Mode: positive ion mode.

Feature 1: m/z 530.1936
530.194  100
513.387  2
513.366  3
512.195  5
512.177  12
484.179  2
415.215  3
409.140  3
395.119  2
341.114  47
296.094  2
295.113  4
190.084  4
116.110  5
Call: Not annotated. Eluted at 39 s.

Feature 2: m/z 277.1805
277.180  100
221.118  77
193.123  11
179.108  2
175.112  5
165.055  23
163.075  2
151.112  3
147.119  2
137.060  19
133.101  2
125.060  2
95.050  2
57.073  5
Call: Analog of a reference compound (CCc1ccc(C(=O)OC(CC)C(C)C)cc1); mass difference +42.0106, +C2H2O. Formula C17H24O3, [M+H]+. Treat the relationship as a lead only. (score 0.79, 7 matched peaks). Eluted at 50 s.
Peak assignments: 277.180 C17H25O3+ precursor; 221.118 C13H17O3+ (C4H8 lost); 179.108 C11H15O2+ (C6H10O lost); 165.055 C9H9O3+ (C8H16 lost); 163.075 C10H11O2+ (C7H14O lost); 137.060 C8H9O2+ (C9H16O lost); 95.050 C6H7O+ (C11H18O2 lost)

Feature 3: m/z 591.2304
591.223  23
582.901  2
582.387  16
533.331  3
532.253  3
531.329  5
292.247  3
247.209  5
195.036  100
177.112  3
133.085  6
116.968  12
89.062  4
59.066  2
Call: Ion C33H36FN2O5S+; neutral C33H35FN2O5S, RDBE 17; structure open. Eluted at 72 s.
Peak assignments: 116.968 C3FNOS+•

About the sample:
Sample origin: Homo sapiens
Method: positive mode QTOF
Material: fasted plasma
Clinical group: healthy control
Data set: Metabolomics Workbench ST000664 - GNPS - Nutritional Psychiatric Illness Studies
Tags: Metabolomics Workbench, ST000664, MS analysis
